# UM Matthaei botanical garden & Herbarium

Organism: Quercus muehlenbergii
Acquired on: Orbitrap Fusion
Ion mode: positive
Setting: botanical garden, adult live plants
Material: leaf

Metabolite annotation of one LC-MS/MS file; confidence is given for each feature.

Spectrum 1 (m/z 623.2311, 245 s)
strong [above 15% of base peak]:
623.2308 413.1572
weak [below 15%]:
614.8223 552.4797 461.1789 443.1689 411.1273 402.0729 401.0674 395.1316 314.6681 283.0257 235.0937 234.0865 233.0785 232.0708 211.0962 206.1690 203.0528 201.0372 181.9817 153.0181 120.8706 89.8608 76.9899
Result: C28H40NaO14+; most likely C28H40O14 as [M+Na]+. No structure assigned. Class: Lignan glycosides.
Fragment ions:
623.2308 precursor
461.1789 C22H30NaO9+
443.1689 C22H28NaO8+
413.1572 C21H26NaO7+
395.1316 C17H24NaO9+
235.0937 C11H16NaO4+
234.0865 C11H15NaO4+•
233.0785 C11H14NaO4+
211.0962 C11H15O4+
203.0528 C6H12NaO6+
201.0372 C6H10NaO6+
153.0181 C7H5O4+
Candidates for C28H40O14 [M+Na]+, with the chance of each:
COc1cc(C(OC2OC(CO)C(O)C(O)C2O)C(CO)Oc2c(OC)cc(CCCO)cc2OC)cc(OC)c1O (in silico) 0.19
other 0.81

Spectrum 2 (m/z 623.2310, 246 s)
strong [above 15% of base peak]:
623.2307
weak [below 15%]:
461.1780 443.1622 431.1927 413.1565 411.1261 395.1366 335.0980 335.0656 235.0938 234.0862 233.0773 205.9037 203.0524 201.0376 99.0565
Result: C28H40NaO14+; most likely C28H40O14 as [M+Na]+. No structure assigned. Class: Lignan glycosides.
Fragment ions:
623.2307 precursor
461.1780 C22H30NaO9+
431.1927 C20H31O10+
413.1565 C21H26NaO7+
411.1261 C17H24NaO10+
335.0980 C13H19O10+
235.0938 C11H16NaO4+
234.0862 C11H15NaO4+•
203.0524 C6H12NaO6+
201.0376 C6H10NaO6+
Candidates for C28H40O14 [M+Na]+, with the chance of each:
COc1cc(C(OC2OC(CO)C(O)C(O)C2O)C(CO)Oc2c(OC)cc(CCCO)cc2OC)cc(OC)c1O (in silico) 0.19
other 0.81

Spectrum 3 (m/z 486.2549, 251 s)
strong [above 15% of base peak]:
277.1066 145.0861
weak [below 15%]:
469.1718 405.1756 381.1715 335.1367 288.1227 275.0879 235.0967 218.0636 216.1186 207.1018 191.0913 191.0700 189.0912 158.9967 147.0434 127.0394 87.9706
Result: C20H40NO12+; most likely C20H36O12 as [M+NH4]+. No structure assigned. Class: Organooxygen compounds.
Fragment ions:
405.1756 C18H29O10+ loss of C2H11NO2
235.0967 C13H15O4+
207.1018 C12H15O3+
191.0913 C8H15O5+
191.0700 C11H11O3+
189.0912 C12H13O2+
147.0434 C9H7O2+
145.0861 C7H13O3+
127.0394 C6H7O3+

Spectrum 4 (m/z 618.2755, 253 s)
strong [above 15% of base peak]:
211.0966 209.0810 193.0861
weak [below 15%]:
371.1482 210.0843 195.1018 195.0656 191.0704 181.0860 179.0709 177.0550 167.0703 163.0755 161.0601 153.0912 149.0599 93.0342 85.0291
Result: C28H44NO14+; most likely C28H40O14 as [M+NH4]+. No structure assigned. Class: Lignan glycosides.
Fragment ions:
211.0966 C11H15O4+
209.0810 C11H13O4+
193.0861 C11H13O3+
181.0860 C10H13O3+
177.0550 C10H9O3+
Candidates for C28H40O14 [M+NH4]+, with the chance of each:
COc1cc(C(OC2OC(CO)C(O)C(O)C2O)C(CO)Oc2c(OC)cc(CCCO)cc2OC)cc(OC)c1O (in silico) 0.06
COc1cc(CCCO)cc(OC)c1OC(CO)C(O)c1cc(OC)c(OC2OC(CO)C(O)C(O)C2O)c(OC)c1 (in silico) 0.04
COc1cc(C(O)C(COC2OC(CO)C(O)C(O)C2O)Oc2c(OC)cc(CCCO)cc2OC)cc(OC)c1O (in silico) 0.03
other 0.87

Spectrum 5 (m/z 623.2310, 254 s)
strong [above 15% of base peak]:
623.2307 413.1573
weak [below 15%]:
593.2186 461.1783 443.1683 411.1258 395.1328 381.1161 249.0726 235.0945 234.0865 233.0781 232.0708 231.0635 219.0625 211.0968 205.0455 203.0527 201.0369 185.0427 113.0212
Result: C28H40NaO14+; most likely C28H40O14 as [M+Na]+. No structure assigned. Class: Lignan glycosides.
Fragment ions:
623.2307 precursor
461.1783 C22H30NaO9+
443.1683 C22H28NaO8+
413.1573 C21H26NaO7+
411.1258 C17H24NaO10+
381.1161 C16H22NaO9+
249.0726 C11H14NaO5+
235.0945 C11H16NaO4+
234.0865 C11H15NaO4+•
233.0781 C11H14NaO4+
232.0708 C11H13NaO4+•
231.0635 C11H12NaO4+
211.0968 C11H15O4+
203.0527 C6H12NaO6+
201.0369 C6H10NaO6+
185.0427 C6H10NaO5+
113.0212 C3H6NaO3+
Candidates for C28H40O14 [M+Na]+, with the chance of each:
COc1cc(C(OC2OC(CO)C(O)C(O)C2O)C(CO)Oc2c(OC)cc(CCCO)cc2OC)cc(OC)c1O (in silico) 0.19
other 0.81

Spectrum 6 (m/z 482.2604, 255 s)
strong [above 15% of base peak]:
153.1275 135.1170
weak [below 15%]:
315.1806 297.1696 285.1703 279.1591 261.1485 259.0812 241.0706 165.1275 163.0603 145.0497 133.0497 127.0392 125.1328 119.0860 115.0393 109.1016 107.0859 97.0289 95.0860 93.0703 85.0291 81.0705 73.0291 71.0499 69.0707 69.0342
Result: C21H40NO11+; most likely C21H36O11 as [M+NH4]+. No structure assigned.
Fragment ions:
315.1806 C16H27O6+
165.1275 C11H17O+
163.0603 C6H11O5+
153.1275 C10H17O+
145.0497 C6H9O4+
135.1170 C10H15+
133.0497 C5H9O4+
127.0392 C6H7O3+
125.1328 C9H17+
119.0860 C9H11+
115.0393 C5H7O3+
97.0289 C5H5O2+
93.0703 C7H9+
85.0291 C4H5O2+
73.0291 C3H5O2+
71.0499 C4H7O+

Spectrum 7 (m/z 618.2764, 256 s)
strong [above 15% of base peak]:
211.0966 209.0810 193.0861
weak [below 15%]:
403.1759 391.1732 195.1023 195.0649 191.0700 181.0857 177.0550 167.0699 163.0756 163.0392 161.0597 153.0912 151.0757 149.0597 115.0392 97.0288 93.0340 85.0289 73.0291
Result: C28H44NO14+; most likely C28H40O14 as [M+NH4]+. No structure assigned. Class: Lignan glycosides.
Fragment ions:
211.0966 C11H15O4+
209.0810 C11H13O4+
193.0861 C11H13O3+
181.0857 C10H13O3+
177.0550 C10H9O3+
Candidates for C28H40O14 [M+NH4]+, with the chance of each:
COc1cc(C(OC2OC(CO)C(O)C(O)C2O)C(CO)Oc2c(OC)cc(CCCO)cc2OC)cc(OC)c1O (in silico) 0.06
COc1cc(CCCO)cc(OC)c1OC(CO)C(O)c1cc(OC)c(OC2OC(CO)C(O)C(O)C2O)c(OC)c1 (in silico) 0.04
COc1cc(C(O)C(COC2OC(CO)C(O)C(O)C2O)Oc2c(OC)cc(CCCO)cc2OC)cc(OC)c1O (in silico) 0.03
other 0.87

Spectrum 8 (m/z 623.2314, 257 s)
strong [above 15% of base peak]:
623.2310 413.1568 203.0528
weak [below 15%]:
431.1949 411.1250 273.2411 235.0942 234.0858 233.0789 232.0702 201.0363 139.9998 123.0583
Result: C28H40NaO14+; most likely C28H40O14 as [M+Na]+. No structure assigned. Class: Lignan glycosides.
Fragment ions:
623.2310 precursor
413.1568 C21H26NaO7+
411.1250 C17H24NaO10+
235.0942 C11H16NaO4+
234.0858 C11H15NaO4+•
233.0789 C11H14NaO4+
232.0702 C11H13NaO4+•
203.0528 C6H12NaO6+
201.0363 C6H10NaO6+
Candidates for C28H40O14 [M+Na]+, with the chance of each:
COc1cc(C(OC2OC(CO)C(O)C(O)C2O)C(CO)Oc2c(OC)cc(CCCO)cc2OC)cc(OC)c1O (in silico) 0.19
other 0.81

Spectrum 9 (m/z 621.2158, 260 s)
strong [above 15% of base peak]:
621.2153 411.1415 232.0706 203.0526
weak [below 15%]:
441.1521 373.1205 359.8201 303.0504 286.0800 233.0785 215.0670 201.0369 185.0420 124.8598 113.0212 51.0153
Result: C28H38NaO14+; most likely C28H38O14 as [M+Na]+. No structure assigned.
Fragment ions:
621.2153 precursor
441.1521 C22H26NaO8+
411.1415 C21H24NaO7+
303.0504 C15H11O7+
233.0785 C11H14NaO4+
232.0706 C11H13NaO4+•
203.0526 C6H12NaO6+
201.0369 C6H10NaO6+
185.0420 C6H10NaO5+
113.0212 C3H6NaO3+
Candidates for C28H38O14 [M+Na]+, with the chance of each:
COc1cc(C(OC2OC(CO)C(O)C(O)C2O)C(CO)Oc2c(OC)cc(C=CCO)cc2OC)cc(OC)c1O 0.49
COc1cc(C(O)C(COC2OC(CO)C(O)C(O)C2O)Oc2c(OC)cc(CC=CO)cc2OC)cc(OC)c1O 0.10
COc1cc(C(O)C(COC2C(O)OC(CO)C(O)C2O)Oc2c(OC)cc(C=CCO)cc2OC)cc(OC)c1O 0.04
other 0.37

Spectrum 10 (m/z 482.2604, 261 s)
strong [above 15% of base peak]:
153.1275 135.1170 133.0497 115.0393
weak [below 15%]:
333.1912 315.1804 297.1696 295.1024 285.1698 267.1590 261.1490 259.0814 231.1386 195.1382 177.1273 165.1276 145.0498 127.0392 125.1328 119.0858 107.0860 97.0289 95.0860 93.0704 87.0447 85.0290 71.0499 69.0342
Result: C21H40NO11+; most likely C21H36O11 as [M+NH4]+. No structure assigned.
Fragment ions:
315.1804 C16H27O6+
295.1024 C11H19O9+
285.1698 C15H25O5+
165.1276 C11H17O+
153.1275 C10H17O+
145.0498 C6H9O4+
135.1170 C10H15+
133.0497 C5H9O4+
125.1328 C9H17+
115.0393 C5H7O3+
107.0860 C8H11+
97.0289 C5H5O2+
93.0704 C7H9+
87.0447 C4H7O2+
85.0290 C4H5O2+
71.0499 C4H7O+
69.0342 C4H5O+

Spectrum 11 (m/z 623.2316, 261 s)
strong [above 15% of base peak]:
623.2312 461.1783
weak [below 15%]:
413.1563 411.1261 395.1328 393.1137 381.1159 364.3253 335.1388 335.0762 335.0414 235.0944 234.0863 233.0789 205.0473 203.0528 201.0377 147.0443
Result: C28H40NaO14+; most likely C28H40O14 as [M+Na]+. No structure assigned. Class: Lignan glycosides.
Fragment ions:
623.2312 precursor
461.1783 C22H30NaO9+
413.1563 C21H26NaO7+
411.1261 C17H24NaO10+
381.1159 C16H22NaO9+
335.0762 C16H15O8+
335.0414 C15H11O9+
235.0944 C11H16NaO4+
234.0863 C11H15NaO4+•
233.0789 C11H14NaO4+
205.0473 C9H10NaO4+
203.0528 C6H12NaO6+
201.0377 C6H10NaO6+
147.0443 C9H7O2+
Candidates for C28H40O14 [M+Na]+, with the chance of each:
COc1cc(CCCO)cc(OC)c1OC(CO)C(O)c1cc(OC)c(OC2OC(CO)C(O)C(O)C2O)c(OC)c1 (in silico) 0.16
other 0.84

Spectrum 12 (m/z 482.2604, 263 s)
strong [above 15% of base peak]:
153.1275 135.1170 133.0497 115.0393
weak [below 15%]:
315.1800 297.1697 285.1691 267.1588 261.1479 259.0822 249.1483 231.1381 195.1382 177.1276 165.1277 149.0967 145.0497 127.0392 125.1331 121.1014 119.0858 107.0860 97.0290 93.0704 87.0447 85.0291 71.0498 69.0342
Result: C21H40NO11+; most likely C21H36O11 as [M+NH4]+. No structure assigned.
Fragment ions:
315.1800 C16H27O6+
285.1691 C15H25O5+
195.1382 C12H19O2+
165.1277 C11H17O+
153.1275 C10H17O+
145.0497 C6H9O4+
135.1170 C10H15+
133.0497 C5H9O4+
127.0392 C6H7O3+
125.1331 C9H17+
119.0858 C9H11+
115.0393 C5H7O3+
107.0860 C8H11+
97.0290 C5H5O2+
93.0704 C7H9+
87.0447 C4H7O2+
85.0291 C4H5O2+
71.0498 C4H7O+
69.0342 C4H5O+

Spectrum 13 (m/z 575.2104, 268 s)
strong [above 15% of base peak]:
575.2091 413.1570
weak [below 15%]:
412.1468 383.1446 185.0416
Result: C27H36NaO12+; most likely C27H36O12 as [M+Na]+. No structure assigned.
Fragment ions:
575.2091 precursor
413.1570 C21H26NaO7+
185.0416 C6H10NaO5+

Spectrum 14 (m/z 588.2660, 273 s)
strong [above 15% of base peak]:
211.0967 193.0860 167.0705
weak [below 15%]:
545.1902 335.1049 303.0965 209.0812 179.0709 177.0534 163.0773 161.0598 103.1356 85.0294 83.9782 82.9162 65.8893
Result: C27H42NO13+; most likely C27H38O13 as [M+NH4]+. No structure assigned.
Fragment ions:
211.0967 C11H15O4+
209.0812 C11H13O4+
193.0860 C11H13O3+
167.0705 C9H11O3+
Candidates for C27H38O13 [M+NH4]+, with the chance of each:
COc1cc(C(O)C(CO)Oc2c(OC)cc(CCCO)cc2OC)ccc1OC1OC(CO)C(O)C(O)C1O 0.12
other 0.88

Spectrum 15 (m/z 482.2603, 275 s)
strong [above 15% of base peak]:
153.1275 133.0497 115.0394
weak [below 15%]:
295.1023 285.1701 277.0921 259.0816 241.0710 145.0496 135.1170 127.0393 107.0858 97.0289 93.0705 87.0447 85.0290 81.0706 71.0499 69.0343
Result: C21H40NO11+; most likely C21H36O11 as [M+NH4]+. No structure assigned.
Fragment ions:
153.1275 C10H17O+
135.1170 C10H15+
133.0497 C5H9O4+
115.0394 C5H7O3+
97.0289 C5H5O2+
87.0447 C4H7O2+
Candidates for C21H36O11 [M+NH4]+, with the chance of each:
C=CC1(C)CCC(C(C)(C)OC2OC(COC3OCC(O)(CO)C3O)C(O)C(O)C2O)O1 0.13
CC1(C)C2CCC(O)(COC3OC(COC4OCC(O)(CO)C4O)C(O)C(O)C3O)C1C2 0.04
CC1(C)OC2(C)CCC1CC2OC1OC(COC2OCC(O)(CO)C2O)C(O)C(O)C1O 0.04
Linalool oxide D 3-[apiosyl-(1->6)-glucoside], C=CC1(C)CCC(OC2OC(COC3OCC(O)(CO)C3O)C(O)C(O)C2O)C(C)(C)O1 0.04
other 0.75

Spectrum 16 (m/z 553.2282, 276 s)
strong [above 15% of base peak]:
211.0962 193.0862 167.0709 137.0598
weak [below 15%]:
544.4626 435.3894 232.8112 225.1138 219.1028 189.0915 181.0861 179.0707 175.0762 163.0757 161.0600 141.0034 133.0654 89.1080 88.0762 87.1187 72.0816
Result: The ion is C27H37O12+.
Fragment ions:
211.0962 C11H15O4+
193.0862 C11H13O3+
181.0861 C10H13O3+
175.0762 C11H11O2+
167.0709 C9H11O3+
161.0600 C10H9O2+
137.0598 C8H9O2+
133.0654 C9H9O+

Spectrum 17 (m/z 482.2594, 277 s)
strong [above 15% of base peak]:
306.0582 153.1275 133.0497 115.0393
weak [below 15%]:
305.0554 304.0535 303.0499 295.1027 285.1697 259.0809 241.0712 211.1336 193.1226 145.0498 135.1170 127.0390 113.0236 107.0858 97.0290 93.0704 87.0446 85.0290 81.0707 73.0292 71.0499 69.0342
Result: C21H40NO11+; most likely C21H36O11 as [M+NH4]+. No structure assigned.
Fragment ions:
153.1275 C10H17O+
135.1170 C10H15+
133.0497 C5H9O4+
115.0393 C5H7O3+
97.0290 C5H5O2+
87.0446 C4H7O2+
85.0290 C4H5O2+
Candidates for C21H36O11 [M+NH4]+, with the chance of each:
C=CC1(C)CCC(C(C)(C)OC2OC(COC3OCC(O)(CO)C3O)C(O)C(O)C2O)O1 0.13
CC1(C)C2CCC(O)(COC3OC(COC4OCC(O)(CO)C4O)C(O)C(O)C3O)C1C2 0.04
CC1(C)OC2(C)CCC1CC2OC1OC(COC2OCC(O)(CO)C2O)C(O)C(O)C1O 0.04
Linalool oxide D 3-[apiosyl-(1->6)-glucoside], C=CC1(C)CCC(OC2OC(COC3OCC(O)(CO)C3O)C(O)C(O)C2O)C(C)(C)O1 0.04
other 0.75

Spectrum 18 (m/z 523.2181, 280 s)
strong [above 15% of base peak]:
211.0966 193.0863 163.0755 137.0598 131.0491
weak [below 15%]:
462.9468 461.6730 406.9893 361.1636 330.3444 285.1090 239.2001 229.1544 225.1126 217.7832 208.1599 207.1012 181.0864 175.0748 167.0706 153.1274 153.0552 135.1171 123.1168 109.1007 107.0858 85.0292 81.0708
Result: The ion is C26H35O11+.
Fragment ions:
361.1636 C20H25O6+
239.2001 C15H27O2+
225.1126 C12H17O4+
211.0966 C11H15O4+
207.1012 C12H15O3+
193.0863 C11H13O3+
181.0864 C10H13O3+
175.0748 C11H11O2+
167.0706 C9H11O3+
163.0755 C10H11O2+
153.1274 C10H17O+
153.0552 C8H9O3+
137.0598 C8H9O2+
135.1171 C10H15+
131.0491 C9H7O+
123.1168 C9H15+
107.0858 C8H11+
85.0292 C4H5O2+
81.0708 C6H9+

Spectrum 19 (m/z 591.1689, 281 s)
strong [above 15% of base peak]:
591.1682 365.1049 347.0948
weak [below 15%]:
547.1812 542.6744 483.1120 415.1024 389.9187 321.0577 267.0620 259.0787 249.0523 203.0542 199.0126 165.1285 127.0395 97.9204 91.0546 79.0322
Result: C26H32NaO14+; most likely C26H32O14 as [M+Na]+. No structure assigned.
Fragment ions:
591.1682 precursor
547.1812 C25H32NaO12+ loss of CO2
365.1049 C12H22NaO11+
347.0948 C12H20NaO10+
267.0620 C14H12NaO4+
249.0523 C14H10NaO3+
Candidates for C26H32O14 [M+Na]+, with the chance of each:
O=C(OCc1ccccc1)c1c(O)cccc1OC1OC(COC2OC(CO)C(O)C(O)C2O)C(O)C(O)C1O (in silico) 0.13
other 0.87

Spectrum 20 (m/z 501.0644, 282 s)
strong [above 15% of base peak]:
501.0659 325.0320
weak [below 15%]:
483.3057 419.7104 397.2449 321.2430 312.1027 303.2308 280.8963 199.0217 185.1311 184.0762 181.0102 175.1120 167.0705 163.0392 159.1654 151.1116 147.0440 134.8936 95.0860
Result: The ion is C21H18NaO13+.
Fragment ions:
501.0659 precursor
325.0320 C15H10NaO7+
199.0217 C6H8NaO6+
163.0392 C9H7O3+
147.0440 C9H7O2+

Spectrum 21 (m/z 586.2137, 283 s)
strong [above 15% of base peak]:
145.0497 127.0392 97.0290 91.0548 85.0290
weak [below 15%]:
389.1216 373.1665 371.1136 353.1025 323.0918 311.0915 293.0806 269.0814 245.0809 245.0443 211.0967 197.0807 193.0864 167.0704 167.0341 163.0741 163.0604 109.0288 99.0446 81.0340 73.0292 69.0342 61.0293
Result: C26H36NO14+; most likely C26H32O14 as [M+NH4]+. No structure assigned.
Fragment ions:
269.0814 C16H13O4+
245.0809 C14H13O4+
163.0604 C6H11O5+
145.0497 C6H9O4+
127.0392 C6H7O3+
109.0288 C6H5O2+
97.0290 C5H5O2+
91.0548 C7H7+
85.0290 C4H5O2+

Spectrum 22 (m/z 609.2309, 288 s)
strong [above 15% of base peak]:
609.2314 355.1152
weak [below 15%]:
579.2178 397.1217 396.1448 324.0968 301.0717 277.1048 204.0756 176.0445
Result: C31H38NaO11+; most likely C31H38O11 as [M+Na]+. No structure assigned.
Fragment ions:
609.2314 precursor
355.1152 C18H20NaO6+
324.0968 C17H17NaO5+•
277.1048 C13H18NaO5+
